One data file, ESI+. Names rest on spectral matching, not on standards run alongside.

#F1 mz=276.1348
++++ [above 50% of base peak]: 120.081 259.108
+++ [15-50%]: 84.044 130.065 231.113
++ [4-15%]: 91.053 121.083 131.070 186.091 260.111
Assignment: Ion formula C14H18N3O3+; adduct and structure open. Class: Carboxylic acids and derivatives. RT = 1.7 min.
Candidates for C14H17N3O3 [M+H]+, with the chance of each: Cyclo(S-Phe-S-Gln), NC(=O)CCC1NC(=O)C(Cc2ccccc2)NC1=O (30%); none of these (70%)
Peak formulas, by exact mass: 84.044 C4H6NO+ (loss of C10H12N2O2); 91.053 C7H7+ (loss of C7H11N3O3); 120.081 C8H10N+ (loss of C6H8N2O3); 130.065 C9H8N+ (loss of C5H10N2O3); 186.091 C12H12NO+ (loss of C2H6N2O2); 231.113 C13H15N2O2+ (loss of CH3NO); 259.108 C14H15N2O3+ (loss of NH3)

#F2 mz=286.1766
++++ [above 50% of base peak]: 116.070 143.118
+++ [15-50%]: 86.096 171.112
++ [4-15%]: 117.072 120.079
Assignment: Likely formula C13H23N3O4 ([M+H]+, ion C13H24N3O4+). Class: Carboxylic acids and derivatives. RT = 1.7 min.
Candidates for C13H23N3O4 [M+H]+, with the chance of each: Gly-Leu-Pro, CC(C)CC(NC(=O)CN)C(=O)N1CCCC1C(=O)O (26%); Gly-Ile-Pro, CCC(C)C(NC(=O)CN)C(=O)N1CCCC1C(=O)O (11%); CC(C)CC(N)C(=O)NCC(=O)N1CCCC1C(=O)O (5%); none of these (58%)
Peak formulas, by exact mass: 86.096 C5H12N+; 116.070 C5H10NO2+ (loss of C8H14N2O2); 143.118 C7H15N2O+ (loss of C6H9NO3); 171.112 C8H15N2O2+ (loss of C5H9NO2)

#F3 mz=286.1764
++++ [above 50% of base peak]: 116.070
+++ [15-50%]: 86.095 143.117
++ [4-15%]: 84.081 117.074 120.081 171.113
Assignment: Likely formula C13H23N3O4 ([M+H]+, ion C13H24N3O4+). Class: Carboxylic acids and derivatives. RT = 1.7 min.
Candidates for C13H23N3O4 [M+H]+, with the chance of each: Gly-Leu-Pro, CC(C)CC(NC(=O)CN)C(=O)N1CCCC1C(=O)O (26%); Gly-Ile-Pro, CCC(C)C(NC(=O)CN)C(=O)N1CCCC1C(=O)O (11%); CC(C)CC(N)C(=O)NCC(=O)N1CCCC1C(=O)O (5%); none of these (58%)
Peak formulas, by exact mass: 84.081 C5H10N+; 86.095 C5H12N+; 116.070 C5H10NO2+ (loss of C8H14N2O2); 120.081 C8H10N+ (loss of C5H14N2O4); 143.117 C7H15N2O+ (loss of C6H9NO3); 171.113 C8H15N2O2+ (loss of C5H9NO2)

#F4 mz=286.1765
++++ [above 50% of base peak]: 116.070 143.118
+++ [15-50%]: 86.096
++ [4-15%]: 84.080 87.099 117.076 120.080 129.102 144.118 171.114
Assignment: Likely formula C13H23N3O4 ([M+H]+, ion C13H24N3O4+). Class: Carboxylic acids and derivatives. RT = 1.7 min.
Candidates for C13H23N3O4 [M+H]+, with the chance of each: Gly-Leu-Pro, CC(C)CC(NC(=O)CN)C(=O)N1CCCC1C(=O)O (26%); Gly-Ile-Pro, CCC(C)C(NC(=O)CN)C(=O)N1CCCC1C(=O)O (11%); CC(C)CC(N)C(=O)NCC(=O)N1CCCC1C(=O)O (5%); none of these (58%)
Peak formulas, by exact mass: 84.080 C5H10N+; 86.096 C5H12N+; 116.070 C5H10NO2+ (loss of C8H14N2O2); 120.080 C8H10N+ (loss of C5H14N2O4); 129.102 C6H13N2O+ (loss of C7H11NO3); 143.118 C7H15N2O+ (loss of C6H9NO3)

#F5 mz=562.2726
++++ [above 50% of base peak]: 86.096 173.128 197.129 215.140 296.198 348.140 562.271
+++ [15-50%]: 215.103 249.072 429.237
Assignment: Likely formula C23H39N5O11 ([M+H]+, ion C23H40N5O11+). Class: Carboxylic acids and derivatives. RT = 1.8 min.
Peak formulas, by exact mass: 86.096 C5H12N+; 173.128 C8H17N2O2+; 197.129 C10H17N2O2+; 215.103 C9H15N2O4+; 215.140 C10H19N2O3+; 249.072 C8H13N2O7+; 348.140 C13H22N3O8+; 562.271 C23H40N5O11+ (precursor)

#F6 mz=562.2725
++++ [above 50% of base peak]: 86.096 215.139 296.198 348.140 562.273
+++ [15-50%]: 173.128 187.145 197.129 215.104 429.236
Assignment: Likely formula C23H39N5O11 ([M+H]+, ion C23H40N5O11+). Class: Carboxylic acids and derivatives. RT = 1.8 min.
Peak formulas, by exact mass: 86.096 C5H12N+; 173.128 C8H17N2O2+; 187.145 C9H19N2O2+; 197.129 C10H17N2O2+; 215.104 C12H13N3O+•; 215.139 C10H19N2O3+; 348.140 C13H22N3O8+; 429.236 C19H33N4O7+ (loss of C4H7NO4); 562.273 C23H40N5O11+ (precursor)

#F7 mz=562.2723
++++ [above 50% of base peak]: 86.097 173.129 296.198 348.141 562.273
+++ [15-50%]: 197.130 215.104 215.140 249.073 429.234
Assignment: Likely formula C23H39N5O11 ([M+H]+, ion C23H40N5O11+). Class: Carboxylic acids and derivatives. RT = 1.8 min.
Peak formulas, by exact mass: 86.097 C5H12N+; 215.104 C9H15N2O4+; 215.140 C10H19N2O3+; 249.073 C11H11N3O4+•; 562.273 C23H40N5O11+ (precursor)

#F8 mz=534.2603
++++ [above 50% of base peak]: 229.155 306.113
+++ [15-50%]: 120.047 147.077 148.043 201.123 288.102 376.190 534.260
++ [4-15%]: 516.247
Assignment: Likely formula C22H39N5O8S ([M+H]+, ion C22H40N5O8S+). Class: Polypeptides. RT = 1.8 min.
Peak formulas, by exact mass: 120.047 C4H10NOS+; 147.077 C5H11N2O3+; 148.043 C5H10NO2S+; 201.123 C9H17N2O3+; 229.155 C11H21N2O3+; 376.190 C16H30N3O5S+ (loss of C6H10N2O3); 516.247 C22H38N5O7S+ (loss of H2O); 534.260 C22H40N5O8S+ (precursor)

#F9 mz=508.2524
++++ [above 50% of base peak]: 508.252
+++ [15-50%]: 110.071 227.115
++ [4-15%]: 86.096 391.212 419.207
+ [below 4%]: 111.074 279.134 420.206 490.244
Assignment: Likely formula C22H33N7O7 ([M+H]+, ion C22H34N7O7+). Class: Polypeptides. RT = 1.8 min.
Candidates for C22H33N7O7 [M+H]+, with the chance of each: CCC(C)C(NC(=O)CNC(=O)C1CCC(=O)N1)C(=O)NC(Cc1cnc[nH]1)C(=O)NC(C)C(=O)O (in silico) (21%); none of these (79%)
Peak formulas, by exact mass: 86.096 C5H12N+; 110.071 C5H8N3+; 419.207 C22H25N7O2+•; 508.252 C22H34N7O7+ (precursor)

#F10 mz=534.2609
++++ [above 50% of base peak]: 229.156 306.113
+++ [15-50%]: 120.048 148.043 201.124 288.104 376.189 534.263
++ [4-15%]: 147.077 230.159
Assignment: Likely formula C22H39N5O8S ([M+H]+, ion C22H40N5O8S+). Class: Polypeptides. RT = 1.8 min.
Peak formulas, by exact mass: 120.048 C4H10NOS+; 147.077 C5H11N2O3+; 148.043 C5H10NO2S+; 201.124 C9H17N2O3+; 229.156 C11H21N2O3+; 288.104 C16H18NO2S+; 376.189 C16H30N3O5S+ (loss of C6H10N2O3); 534.263 C22H40N5O8S+ (precursor)

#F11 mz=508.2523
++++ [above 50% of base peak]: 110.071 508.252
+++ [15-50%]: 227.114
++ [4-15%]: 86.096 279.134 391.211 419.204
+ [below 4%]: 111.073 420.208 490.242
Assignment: Likely formula C22H33N7O7 ([M+H]+, ion C22H34N7O7+). Class: Polypeptides. RT = 1.8 min.
Candidates for C22H33N7O7 [M+H]+, with the chance of each: CCC(C)C(NC(=O)CNC(=O)C1CCC(=O)N1)C(=O)NC(Cc1cnc[nH]1)C(=O)NC(C)C(=O)O (in silico) (21%); none of these (79%)
Peak formulas, by exact mass: 86.096 C5H12N+; 110.071 C5H8N3+; 227.114 C9H15N4O3+; 419.204 C19H27N6O5+ (loss of C3H7NO2); 490.242 C22H32N7O6+ (loss of H2O); 508.252 C22H34N7O7+ (precursor)

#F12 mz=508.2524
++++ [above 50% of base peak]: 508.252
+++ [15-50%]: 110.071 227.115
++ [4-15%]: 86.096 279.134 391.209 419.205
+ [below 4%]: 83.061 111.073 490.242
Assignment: Likely formula C22H33N7O7 ([M+H]+, ion C22H34N7O7+). Class: Polypeptides. RT = 1.9 min.
Candidates for C22H33N7O7 [M+H]+, with the chance of each: CCC(C)C(NC(=O)CNC(=O)C1CCC(=O)N1)C(=O)NC(Cc1cnc[nH]1)C(=O)NC(C)C(=O)O (in silico) (21%); none of these (79%)
Peak formulas, by exact mass: 83.061 C4H7N2+; 86.096 C5H12N+; 110.071 C5H8N3+; 391.209 C18H27N6O4+ (loss of C4H7NO3); 490.242 C22H32N7O6+ (loss of H2O); 508.252 C22H34N7O7+ (precursor)

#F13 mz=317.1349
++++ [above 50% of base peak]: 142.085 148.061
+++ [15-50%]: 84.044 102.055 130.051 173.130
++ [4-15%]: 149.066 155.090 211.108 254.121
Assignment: Likely formula C13H20N2O7 ([M+H]+, ion C13H21N2O7+). Class: Carboxylic acids and derivatives. RT = 2.0 min.
Peak formulas, by exact mass: 84.044 C4H6NO+; 102.055 C4H8NO2+; 142.085 C7H12NO2+ (loss of C6H9NO5); 148.061 C5H10NO4+ (loss of C8H11NO3); 211.108 C10H15N2O3+ (loss of C3H6O4)

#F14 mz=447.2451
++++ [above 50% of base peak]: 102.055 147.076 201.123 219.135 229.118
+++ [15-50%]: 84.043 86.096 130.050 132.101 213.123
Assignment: Likely formula C19H34N4O8 ([M+H]+, ion C19H35N4O8+). RT = 2.0 min.
Peak formulas, by exact mass: 84.043 C4H6NO+; 86.096 C5H12N+; 102.055 C4H8NO2+; 130.050 C5H8NO3+; 132.101 C6H14NO2+; 147.076 C5H11N2O3+; 201.123 C9H17N2O3+; 213.123 C10H17N2O3+; 219.135 C9H19N2O4+; 229.118 C10H17N2O4+

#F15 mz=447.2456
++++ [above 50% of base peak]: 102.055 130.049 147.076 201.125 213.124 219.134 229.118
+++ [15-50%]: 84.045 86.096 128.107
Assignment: Likely formula C19H34N4O8 ([M+H]+, ion C19H35N4O8+). RT = 2.0 min.
Peak formulas, by exact mass: 84.045 C4H6NO+; 86.096 C5H12N+; 102.055 C4H8NO2+; 128.107 C7H14NO+; 130.049 C5H8NO3+; 147.076 C5H11N2O3+; 201.125 C12H15N3+•; 213.124 C10H17N2O3+; 219.134 C9H19N2O4+; 229.118 C10H17N2O4+

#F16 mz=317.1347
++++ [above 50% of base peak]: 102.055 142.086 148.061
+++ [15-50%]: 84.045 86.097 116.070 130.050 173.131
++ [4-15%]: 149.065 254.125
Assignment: Likely formula C13H20N2O7 ([M+H]+, ion C13H21N2O7+). Class: Carboxylic acids and derivatives. RT = 2.0 min.
Peak formulas, by exact mass: 84.045 C4H6NO+; 86.097 C5H12N+; 102.055 C4H8NO2+; 116.070 C5H10NO2+; 130.050 C5H8NO3+ (loss of C8H13NO4); 142.086 C7H12NO2+ (loss of C6H9NO5); 148.061 C5H10NO4+ (loss of C8H11NO3); 254.125 C12H18N2O4+•

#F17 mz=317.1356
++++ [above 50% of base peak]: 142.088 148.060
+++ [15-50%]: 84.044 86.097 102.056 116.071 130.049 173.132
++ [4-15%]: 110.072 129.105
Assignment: Likely formula C13H20N2O7 ([M+H]+, ion C13H21N2O7+). Class: Carboxylic acids and derivatives. RT = 2.0 min.
Peak formulas, by exact mass: 84.044 C4H6NO+; 86.097 C5H12N+; 116.071 C5H10NO2+; 130.049 C5H8NO3+ (loss of C8H13NO4); 148.060 C5H10NO4+ (loss of C8H11NO3)

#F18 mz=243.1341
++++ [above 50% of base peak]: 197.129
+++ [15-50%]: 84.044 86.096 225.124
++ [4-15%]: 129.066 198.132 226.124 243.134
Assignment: Likely formula C11H18N2O4 ([M+H]+, ion C11H19N2O4+). Class: Carboxylic acids and derivatives. RT = 2.0 min.
Candidates for C11H18N2O4 [M+H]+, with the chance of each: 3-(5-butan-2-yl-3,6-dioxopiperazin-2-yl)propanoic acid, CCC(C)C1NC(=O)C(CCC(=O)O)NC1=O (7%); PyroglutamylIsoleucine, CCC(C)C(NC(=O)C1CCC(=O)N1)C(=O)O (6%); Pyroglutamylleucine, CC(C)CC(NC(=O)C1CCC(=O)N1)C(=O)O (5%); none of these (82%)
Peak formulas, by exact mass: 84.044 C4H6NO+ (loss of C7H13NO3); 86.096 C5H12N+ (loss of C6H7NO4); 129.066 C5H9N2O2+ (loss of C6H10O2); 197.129 C10H17N2O2+ (loss of CH2O2); 225.124 C11H17N2O3+ (loss of H2O); 243.134 C11H19N2O4+ (precursor)

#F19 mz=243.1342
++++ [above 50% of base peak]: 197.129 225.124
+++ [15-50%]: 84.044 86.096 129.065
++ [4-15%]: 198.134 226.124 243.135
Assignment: Likely formula C11H18N2O4 ([M+H]+, ion C11H19N2O4+). Class: Carboxylic acids and derivatives. RT = 2.0 min.
Candidates for C11H18N2O4 [M+H]+, with the chance of each: 3-(5-butan-2-yl-3,6-dioxopiperazin-2-yl)propanoic acid, CCC(C)C1NC(=O)C(CCC(=O)O)NC1=O (7%); PyroglutamylIsoleucine, CCC(C)C(NC(=O)C1CCC(=O)N1)C(=O)O (6%); Pyroglutamylleucine, CC(C)CC(NC(=O)C1CCC(=O)N1)C(=O)O (5%); none of these (82%)
Peak formulas, by exact mass: 84.044 C4H6NO+ (loss of C7H13NO3); 86.096 C5H12N+ (loss of C6H7NO4); 129.065 C5H9N2O2+ (loss of C6H10O2); 197.129 C10H17N2O2+ (loss of CH2O2); 225.124 C11H17N2O3+ (loss of H2O); 243.135 C11H19N2O4+ (precursor)

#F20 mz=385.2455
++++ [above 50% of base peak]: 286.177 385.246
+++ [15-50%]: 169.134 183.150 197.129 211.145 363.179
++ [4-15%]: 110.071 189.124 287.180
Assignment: Likely formula C18H32N4O5 ([M+H]+, ion C18H33N4O5+). Class: Polypeptides. RT = 2.1 min.
Candidates for C18H32N4O5 [M+H]+, with the chance of each: CC(C)CC(NC(=O)C1CCCN1C(=O)C(N)C(C)C)C(=O)NCC(=O)O (in silico) (15%); CCC(C)C(NC(=O)C1CCCN1C(=O)C(N)C(C)C)C(=O)NCC(=O)O (in silico) (4%); none of these (81%)
Peak formulas, by exact mass: 110.071 C5H8N3+; 169.134 C9H17N2O+; 183.150 C10H19N2O+; 189.124 C8H17N2O3+ (loss of C10H16N2O2); 197.129 C10H17N2O2+ (loss of C8H16N2O3); 211.145 C11H19N2O2+ (loss of C7H14N2O3); 385.246 C18H33N4O5+ (precursor)

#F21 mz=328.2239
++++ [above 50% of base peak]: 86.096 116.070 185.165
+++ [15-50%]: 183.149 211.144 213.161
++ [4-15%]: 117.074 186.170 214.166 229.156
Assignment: Ion formula C16H30N3O4+; adduct and structure open. Class: Carboxylic acids and derivatives. RT = 2.1 min.
Peak formulas, by exact mass: 86.096 C5H12N+; 116.070 C5H10NO2+; 183.149 C10H19N2O+ (loss of C6H11NO3); 185.165 C10H21N2O+ (loss of C6H9NO3); 211.144 C11H19N2O2+ (loss of C5H11NO2); 229.156 C11H21N2O3+ (loss of C5H9NO)

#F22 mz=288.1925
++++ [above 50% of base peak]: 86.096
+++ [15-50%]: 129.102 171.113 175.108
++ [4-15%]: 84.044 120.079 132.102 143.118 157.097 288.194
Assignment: Likely formula C13H25N3O4 ([M+H]+, ion C13H26N3O4+). Class: Polypeptides. RT = 2.1 min.
Candidates for C13H25N3O4 [M+H]+, with the chance of each: Leu-Gly-Val, CC(C)CC(N)C(=O)NCC(=O)NC(C(=O)O)C(C)C (28%); Ile-Gly-Val, CCC(C)C(N)C(=O)NCC(=O)NC(C(=O)O)C(C)C (17%); none of these (55%)
Peak formulas, by exact mass: 84.044 C4H6NO+; 86.096 C5H12N+; 129.102 C6H13N2O+ (loss of C7H13NO3); 132.102 C6H14NO2+ (loss of C7H12N2O2); 143.118 C7H15N2O+ (loss of C6H11NO3); 157.097 C7H13N2O2+ (loss of C6H13NO2); 171.113 C8H15N2O2+ (loss of C5H11NO2); 175.108 C7H15N2O3+ (loss of C6H11NO); 288.194 C13H26N3O4+ (precursor)

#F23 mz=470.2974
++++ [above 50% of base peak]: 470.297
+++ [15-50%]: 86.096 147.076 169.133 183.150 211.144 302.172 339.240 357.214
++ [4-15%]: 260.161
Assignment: Likely formula C22H39N5O6 ([M+H]+, ion C22H40N5O6+). Class: Polypeptides. RT = 2.2 min.
Peak formulas, by exact mass: 86.096 C5H12N+; 147.076 C5H11N2O3+; 169.133 C9H17N2O+; 183.150 C10H19N2O+; 211.144 C11H19N2O2+; 260.161 C11H22N3O4+; 357.214 C16H29N4O5+ (loss of C6H11NO); 470.297 C22H40N5O6+ (precursor)

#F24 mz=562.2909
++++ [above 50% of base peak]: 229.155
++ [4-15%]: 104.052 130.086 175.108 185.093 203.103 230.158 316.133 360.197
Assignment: Likely formula C24H43N5O8S ([M+H]+, ion C24H44N5O8S+). RT = 2.5 min.
Peak formulas, by exact mass: 104.052 C4H10NS+; 130.086 C6H12NO2+; 175.108 C7H15N2O3+; 185.093 C8H13N2O3+; 203.103 C8H15N2O4+; 229.155 C11H21N2O3+; 316.133 C13H22N3O4S+

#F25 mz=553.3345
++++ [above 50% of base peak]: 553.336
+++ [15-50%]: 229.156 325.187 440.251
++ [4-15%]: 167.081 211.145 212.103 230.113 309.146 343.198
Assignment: Likely formula C26H44N6O7 ([M+H]+, ion C26H45N6O7+). RT = 2.5 min.
Peak formulas, by exact mass: 167.081 C8H11N2O2+; 211.145 C11H19N2O2+; 212.103 C9H14N3O3+; 229.156 C11H21N2O3+; 230.113 C9H16N3O4+; 309.146 C15H21N2O5+; 325.187 C15H25N4O4+; 343.198 C15H27N4O5+; 553.336 C26H45N6O7+ (precursor)

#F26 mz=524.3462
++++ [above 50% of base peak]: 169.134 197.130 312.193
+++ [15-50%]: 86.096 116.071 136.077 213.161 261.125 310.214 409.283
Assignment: Likely formula C26H45N5O6 ([M+H]+, ion C26H46N5O6+). Class: Polypeptides. RT = 2.6 min.
Candidates for C26H45N5O6 [M+H]+, with the chance of each: CC(C)CC(NC(=O)C(N)C(C)C)C(=O)N1CCCC1C(=O)NC(C(=O)N1CCCC1C(=O)O)C(C)C (45%); CCC(C)C(NC(=O)C(N)C(C)C)C(=O)N1CCCC1C(=O)NC(C(=O)N1CCCC1C(=O)O)C(C)C (in silico) (5%); none of these (50%)
Peak formulas, by exact mass: 86.096 C5H12N+; 116.071 C5H10NO2+; 169.134 C9H17N2O+; 261.125 C17H15N3+•; 312.193 C17H28O5+•

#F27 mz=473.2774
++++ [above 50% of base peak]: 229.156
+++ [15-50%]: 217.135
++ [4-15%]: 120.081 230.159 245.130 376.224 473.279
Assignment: Likely formula C25H36N4O5 ([M+H]+, ion C25H37N4O5+). Class: Polypeptides. RT = 2.7 min.
Candidates for C25H36N4O5 [M+H]+, with the chance of each: CCC(C)C(NC(=O)C1CCCN1C(=O)C(Cc1ccccc1)NC(=O)C1CCCN1)C(=O)O (in silico) (19%); CC(C)CC(NC(=O)C1CCCN1C(=O)C(Cc1ccccc1)NC(=O)C1CCCN1)C(=O)O (in silico) (3%); none of these (78%)
Peak formulas, by exact mass: 120.081 C8H10N+; 229.156 C14H19N3+•; 245.130 C14H17N2O2+; 473.279 C25H37N4O5+ (precursor)

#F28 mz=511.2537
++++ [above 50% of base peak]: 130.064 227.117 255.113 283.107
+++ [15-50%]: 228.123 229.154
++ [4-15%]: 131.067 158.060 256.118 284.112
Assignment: Likely formula C27H34N4O6 ([M+H]+, ion C27H35N4O6+). RT = 3.0 min.
Peak formulas, by exact mass: 130.064 C9H8N+; 158.060 C10H8NO+; 227.117 C14H15N2O+; 229.154 C11H21N2O3+; 255.113 C15H15N2O2+; 283.107 C16H15N2O3+

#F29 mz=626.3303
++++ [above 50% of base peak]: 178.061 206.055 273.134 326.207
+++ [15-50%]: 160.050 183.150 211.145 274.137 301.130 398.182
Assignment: Likely formula C31H43N7O7 ([M+H]+, ion C31H44N7O7+). Class: Carboxylic acids and derivatives. RT = 3.1 min.
Peak formulas, by exact mass: 160.050 C8H6N3O+; 178.061 C8H8N3O2+; 183.150 C10H19N2O+; 206.055 C9H8N3O3+; 211.145 C11H19N2O2+; 398.182 C20H24N5O4+

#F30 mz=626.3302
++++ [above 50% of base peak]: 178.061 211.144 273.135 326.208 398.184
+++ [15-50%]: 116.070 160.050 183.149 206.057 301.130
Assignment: Likely formula C31H43N7O7 ([M+H]+, ion C31H44N7O7+). Class: Carboxylic acids and derivatives. RT = 3.1 min.
Peak formulas, by exact mass: 116.070 C5H10NO2+; 160.050 C8H6N3O+; 178.061 C8H8N3O2+; 183.149 C10H19N2O+; 206.057 C9H8N3O3+; 211.144 C11H19N2O2+; 301.130 C15H17N4O3+

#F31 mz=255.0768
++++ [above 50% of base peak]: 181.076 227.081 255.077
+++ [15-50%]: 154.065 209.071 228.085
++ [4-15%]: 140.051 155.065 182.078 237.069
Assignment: Likely formula C14H10N2O3 ([M+H]+, ion C14H11N2O3+). RT = 3.1 min.
Candidates for C14H10N2O3 [M+H]+, with the chance of each: 9H-Pyrido(3,4-b)indole-3-carboxylic acid, 1-acetyl-, CC(=O)c1nc(C(=O)O)cc2c1[nH]c1ccccc12 (15%); O=C(O)c1cc2c([nH]c3ccccc32)c(C=CO)n1 (in silico) (10%); none of these (75%)
Peak formulas, by exact mass: 154.065 C11H8N+ (loss of C3H3NO3); 181.076 C12H9N2+ (loss of C2H2O3); 209.071 C13H9N2O+ (loss of CH2O2); 227.081 C13H11N2O2+ (loss of CO); 255.077 C14H11N2O3+ (precursor)

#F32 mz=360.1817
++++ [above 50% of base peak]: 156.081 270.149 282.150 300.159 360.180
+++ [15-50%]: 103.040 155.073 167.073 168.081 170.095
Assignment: Likely formula C20H25NO5 ([M+H]+, ion C20H26NO5+). RT = 3.2 min.
Peak formulas, by exact mass: 155.073 C11H9N+•; 156.081 C11H10N+; 167.073 C12H9N+•; 168.081 C12H10N+ (loss of C8H16O5); 270.149 C17H20NO2+ (loss of C3H6O3); 282.150 C18H20NO2+ (loss of C2H6O3); 300.159 C18H22NO3+ (loss of C2H4O2); 360.180 C20H26NO5+ (precursor)

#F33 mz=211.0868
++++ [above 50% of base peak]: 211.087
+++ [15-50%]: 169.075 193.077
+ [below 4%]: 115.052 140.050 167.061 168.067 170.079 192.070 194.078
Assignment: Level 3: C13H10N2O | [M+H]+ | 1-acetyl beta carboline or isomer | CC(=O)c1nccc2c1[nH]c1ccccc12. Belongs to Alkaloids and derivatives > Harmala alkaloids. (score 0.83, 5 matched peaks). RT = 3.4 min.
Peak formulas, by exact mass: 169.075 C11H9N2+ (loss of C2H2O); 193.077 C13H9N2+ (loss of H2O); 211.087 C13H11N2O+ (precursor)

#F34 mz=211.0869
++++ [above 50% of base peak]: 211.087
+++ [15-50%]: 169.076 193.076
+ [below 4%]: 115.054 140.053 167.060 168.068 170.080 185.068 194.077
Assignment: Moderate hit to 1-acetyl beta carboline, CC(=O)c1nccc2c1[nH]c1ccccc12; C13H10N2O as [M+H]+. The formula is firmer than the structure. Compound class: Harmala alkaloids. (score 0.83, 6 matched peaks). RT = 3.4 min.
Peak formulas, by exact mass: 167.060 C11H7N2+ (loss of C2H4O); 169.076 C11H9N2+ (loss of C2H2O); 193.076 C13H9N2+ (loss of H2O); 211.087 C13H11N2O+ (precursor)

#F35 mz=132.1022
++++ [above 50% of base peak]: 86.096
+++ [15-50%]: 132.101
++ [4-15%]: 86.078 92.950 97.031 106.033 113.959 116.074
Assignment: Likely formula C6H13NO2 ([M+H]+, ion C6H14NO2+). Class: Carboxylic acids and derivatives. RT = 4.2 min.
Candidates for C6H13NO2 [M+H]+, with the chance of each: Leucine, CC(C)CC(N)C(=O)O (21%); Isoleucine, CCC(C)C(N)C(=O)O (5%); none of these (74%)
Peak formulas, by exact mass: 86.096 C5H12N+ (loss of CH2O2); 132.101 C6H14NO2+ (precursor)

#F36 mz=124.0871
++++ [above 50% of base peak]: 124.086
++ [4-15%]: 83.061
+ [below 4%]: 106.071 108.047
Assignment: Ion formula C6H10N3+; adduct and structure open. RT = 5.7 min.
Peak formulas, by exact mass: 83.061 C4H7N2+ (loss of C2H3N); 124.086 C6H10N3+ (precursor)

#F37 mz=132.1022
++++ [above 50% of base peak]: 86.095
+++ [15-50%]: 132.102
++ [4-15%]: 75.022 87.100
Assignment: Likely formula C6H13NO2 ([M+H]+, ion C6H14NO2+). Class: Carboxylic acids and derivatives. RT = 5.9 min.
Candidates for C6H13NO2 [M+H]+, with the chance of each: Isoleucine, CCC(C)C(N)C(=O)O (30%); Leucine, CC(C)CC(N)C(=O)O (5%); none of these (65%)
Peak formulas, by exact mass: 86.095 C5H12N+ (loss of CH2O2); 132.102 C6H14NO2+ (precursor)

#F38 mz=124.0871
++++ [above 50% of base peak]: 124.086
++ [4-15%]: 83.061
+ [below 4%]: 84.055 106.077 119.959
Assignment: Ion formula C6H10N3+; adduct and structure open. RT = 6.1 min.
Peak formulas, by exact mass: 83.061 C4H7N2+ (loss of C2H3N); 84.055 C3H6N3+ (loss of C3H4); 124.086 C6H10N3+ (precursor)

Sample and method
Species: Escherichia coli
Acquired on: maXis 4G
Preparation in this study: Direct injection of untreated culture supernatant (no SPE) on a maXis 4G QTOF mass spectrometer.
Method: direct injection, maXis 4G
Setting: American Gut bloom isolates
Material: culture supernatant
Extract: untreated, no SPE
Project: AMG Bloom Attack untreated supernatant
